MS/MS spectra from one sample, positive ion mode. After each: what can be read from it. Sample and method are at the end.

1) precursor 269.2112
    {91.0573, 6}
    {95.0872, 8} "C7H11+"
    {97.1000, 7} "C7H13+"
    {99.0833, 5}
    {123.1166, 10} "C9H15+"
    {125.0583, 9} "C7H9O2+"
    {141.0966, 6}
    {141.1309, 18}
    {142.1108, 7}
    {155.0635, 8}
    {155.1056, 100} "C9H15O2+"
    {156.1133, 20}
    {209.0764, 5}
    {213.0565, 5}
    {223.2040, 23} "C15H27O+"
    {224.2076, 6}
    {233.1732, 6}
    {251.1604, 12}
    {251.2012, 48} "C16H27O2+"
    {252.2107, 8}
    {267.1605, 9}
    {269.2100, 43} "precursor"
What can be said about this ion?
Composition C16H29O3+; not identified further. RT = 5.7 min

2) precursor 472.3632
    {144.1008, 9} "C7H14NO2+"
    {149.0554, 5}
    {162.1135, 6} "C7H16NO3+"
    {188.8365, 5}
    {194.1316, 5}
    {194.1496, 5}
    {227.1122, 5}
    {231.0962, 5}
    {236.1468, 96} "C10H22NO5+"
    {237.1533, 14}
    {243.1388, 5} "C16H19O2+"
    {246.0596, 6}
    {261.0866, 9}
    {261.1081, 8}
    {337.1071, 8}
    {338.2464, 6}
    {407.0659, 5}
    {453.2848, 5}
    {454.3556, 14} "C26H48NO5+"
    {455.2960, 5}
    {455.3545, 6}
    {472.3621, 100} "precursor"
Identity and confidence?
Fragments are those of a lyso-DGTS or lyso-DGTA betaine lipid. Mass fits LDGTS 16:1, C26H49NO6, as [M+H]+. Double-bond position and branching are not determined. RT = 5.7 min

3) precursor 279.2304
    {81.0686, 3} "C6H9+"
    {95.0856, 16} "C7H11+"
    {97.1034, 2}
    {109.1000, 11} "C8H13+"
    {121.1002, 2} "C9H13+"
    {123.1165, 7} "C9H15+"
    {137.1330, 13} "C10H17+"
    {149.1341, 2} "C11H17+"
    {151.1443, 3}
    {163.1447, 2}
    {165.1249, 2}
    {173.1350, 3}
    {177.1618, 2} "C13H21+"
    {179.1416, 2} "C12H19O+"
    {181.1127, 2}
    {195.1374, 6} "C12H19O2+"
    {209.1538, 7} "C13H21O2+"
    {223.1688, 5} "C14H23O2+"
    {237.1837, 2} "C15H25O2+"
    {243.2108, 3} "C18H27+"
    {261.2202, 5} "C18H29O+"
    {279.2305, 100} "precursor"
Which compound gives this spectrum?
[M+H]+ of C18H30O2. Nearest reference: FA 18:3; the fit is partial. Belongs to fatty acid. RT = 5.9 min

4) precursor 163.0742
    {105.0332, 49} "C7H5O+"
    {106.0376, 2}
    {163.0741, 100} "precursor"
Annotation?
Composition C10H11O2+; not identified further. RT = 5.9 min.
Possible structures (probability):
Allyl benzoate, C=CCOC(=O)c1ccccc1 as [M+H]+, p=0.21
Benzoylacetone, CC(=O)CC(=O)c1ccccc1 as [M+H]+, p=0.11
3-hydroxypropyl benzoate, O=C(OCCCO)c1ccccc1 as [M+H-H2O]+, p=0.06
something else, p=0.62

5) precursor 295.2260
    {93.0707, 6} "C7H9+"
    {99.0777, 6}
    {135.1155, 5} "C10H15+"
    {161.1302, 8}
    {179.1420, 39} "C12H19O+"
    {180.1469, 7}
    {277.2150, 100} "C18H29O2+"
    {278.2172, 13}
    {279.2140, 5}
    {293.2097, 6}
Which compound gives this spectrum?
C18H31O3+; most likely C18H30O3 as [M+H]+. No structure assigned. RT = 6.0 min

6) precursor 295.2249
    {93.0714, 6} "C7H9+"
    {107.0850, 5} "C8H11+"
    {109.1006, 5} "C8H13+"
    {133.1003, 5} "C10H13+"
    {151.1105, 10} "C10H15O+"
    {161.1277, 6}
    {179.1405, 9}
    {241.1995, 4}
    {277.2135, 100} "C18H29O2+"
    {278.2163, 26}
    {295.2234, 18}
Annotation?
C18H31O3+; most likely C18H30O3 as [M+H]+. No structure assigned. Likely class: Fatty Acyls. RT = 6.1 min

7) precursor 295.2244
    {109.1044, 5}
    {125.0952, 5} "C8H13O+"
    {151.1128, 7} "C10H15O+"
    {161.1301, 8}
    {175.1559, 4}
    {181.1200, 7}
    {189.1219, 6}
    {241.1875, 5}
    {249.2212, 4} "C17H29O+"
    {259.2019, 7}
    {277.1645, 5}
    {277.2159, 100} "C18H29O2+"
    {278.2172, 17}
    {279.2244, 6}
    {293.2151, 5}
    {295.2220, 11}
Identity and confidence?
C18H31O3+; most likely C18H30O3 as [M+H]+. No structure assigned. RT = 6.1 min.
Possible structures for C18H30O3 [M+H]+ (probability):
8-(5-hexylfuran-2-yl)octanoic acid, CCCCCCc1ccc(CCCCCCCC(=O)O)o1, p=0.15
OPC-8, CCC=CCC1C(=O)CCC1CCCCCCCC(=O)O, p=0.03
something else, p=0.82

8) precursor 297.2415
    {95.0838, 17} "C7H11+"
    {107.0879, 10}
    {109.1036, 17}
    {113.0951, 7} "C7H13O+"
    {123.1150, 9} "C9H15+"
    {137.1311, 8} "C10H17+"
    {139.1066, 6}
    {151.1135, 8} "C10H15O+"
    {153.1167, 6}
    {167.1067, 8} "C10H15O2+"
    {169.0673, 7}
    {169.1242, 47} "C10H17O2+"
    {179.1381, 7}
    {183.1351, 13}
    {209.1601, 10}
    {233.2117, 7} "C13H29O3+"
    {233.2345, 11}
    {243.2052, 9}
    {251.2294, 6}
    {279.2314, 100} "C18H31O2+"
    {280.2373, 21}
    {281.2219, 6}
Which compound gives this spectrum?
Composition C18H33O3+; not identified further. RT = 6.5 min

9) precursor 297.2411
    {93.0698, 12} "C7H9+"
    {99.1222, 12}
    {109.1016, 15} "C8H13+"
    {121.1019, 21} "C9H13+"
    {136.1226, 11}
    {153.1267, 18} "C10H17O+"
    {168.1507, 15}
    {169.1217, 19} "C10H17O2+"
    {183.1000, 15} "C10H15O3+"
    {183.1398, 86} "C11H19O2+"
    {233.2277, 37} "C17H29+"
    {243.2038, 14}
    {253.2398, 15}
    {257.2562, 14}
    {261.2237, 32} "C18H29O+"
    {263.2441, 15}
    {279.1549, 14}
    {279.1862, 28}
    {279.2310, 100} "C18H31O2+"
    {280.2349, 17}
    {295.2067, 12}
    {297.2429, 21} "precursor"
Which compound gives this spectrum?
Composition C18H33O3+; not identified further. RT = 6.6 min

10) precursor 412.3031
    {84.0428, 7} "C4H6NO+"
    {102.0551, 25} "C4H8NO2+"
    {111.0765, 8}
    {127.0814, 7}
    {130.0272, 11}
    {130.0493, 63} "C5H8NO3+"
    {135.1230, 10}
    {148.0171, 7}
    {148.0608, 100} "C5H10NO4+"
    {149.0439, 7} "C5H9O5+"
    {149.0637, 15}
    {182.0627, 10}
    {213.1674, 7}
    {215.1374, 9}
    {228.1983, 9} "C13H26NO2+"
    {265.2581, 15}
    {266.2617, 8}
    {307.1853, 7}
    {349.2421, 8}
    {393.3178, 9}
    {410.1899, 10}
    {412.3017, 75} "precursor"
What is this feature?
C23H42NO5+; most likely C23H41NO5 as [M+H]+. No structure assigned. Likely class: Carboxylic acids and derivatives. RT = 6.6 min

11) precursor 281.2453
    {95.0886, 13}
    {97.1011, 39} "C7H13+"
    {109.1038, 11}
    {111.1172, 35} "C8H15+"
    {121.1003, 11} "C9H13+"
    {143.1077, 11} "C8H15O2+"
    {161.1339, 11}
    {165.1657, 10}
    {167.1412, 16} "C11H19O+"
    {175.1507, 9}
    {179.1302, 10}
    {179.1503, 11}
    {193.1612, 13}
    {199.1673, 17} "C12H23O2+"
    {211.1692, 9} "C13H23O2+"
    {221.2265, 14} "C16H29+"
    {225.1709, 9}
    {245.2246, 42} "C18H29+"
    {246.2198, 11}
    {263.2350, 100} "C18H31O+"
    {264.2346, 16}
    {265.2509, 17}
What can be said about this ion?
Composition C18H33O2+; not identified further. RT = 7.3 min

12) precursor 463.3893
    {85.0938, 7}
    {98.9572, 10}
    {98.9834, 100} "H4O4P+"
    {140.0108, 5}
    {151.1126, 5} "C10H15O+"
    {188.9899, 7}
    {211.1068, 23} "C8H20O4P+"
    {252.1399, 5}
    {323.2338, 10} "C16H36O4P+"
    {351.2663, 14} "C18H40O4P+"
    {352.2657, 5}
    {369.3173, 7}
    {379.2041, 4}
    {380.9992, 4}
    {381.8525, 4}
    {463.3850, 31}
Annotation?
C26H56O4P+; most likely C26H55O4P as [M+H]+. No structure assigned. Likely class: Organic phosphoric acids and derivatives. RT = 9.6 min.
Possible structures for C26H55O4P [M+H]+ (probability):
decyl dioctyl phosphate, CCCCCCCCCCOP(=O)(OCCCCCCCC)OCCCCCCCC, p=0.46
decyl bis(6-methylheptyl) phosphate, CCCCCCCCCCOP(=O)(OCCCCCC(C)C)OCCCCCC(C)C, p=0.08
bis(2-ethylhexyl) 8-methylnonyl phosphate, CCCCC(CC)COP(=O)(OCCCCCCCC(C)C)OCC(CC)CCCC, p=0.03
CCCCCCCCCCOP(=O)(OCC(CC)CCCC)OCC(CC)CCCC (in silico), p=0.03
something else, p=0.40

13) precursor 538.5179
    {252.2646, 11}
    {264.2672, 100} "C18H34N+"
    {265.2684, 21}
    {282.2775, 20} "C18H36NO+"
    {502.4884, 8}
    {520.5051, 46} "C34H66NO2+"
    {521.5116, 20}
    {522.5170, 4}
Annotation?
Cer 18:1;O2/16:0, C34H67NO3, [M+H]+; ceramide by its class-specific fragments. RT = 9.8 min

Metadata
Source given for the study: environmental samples
Acquired on: maXis
Setting: temperate forest facility
Method: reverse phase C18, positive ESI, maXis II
Treatment: cadaver decomposition
Material: soil swab near human cadaver
Title: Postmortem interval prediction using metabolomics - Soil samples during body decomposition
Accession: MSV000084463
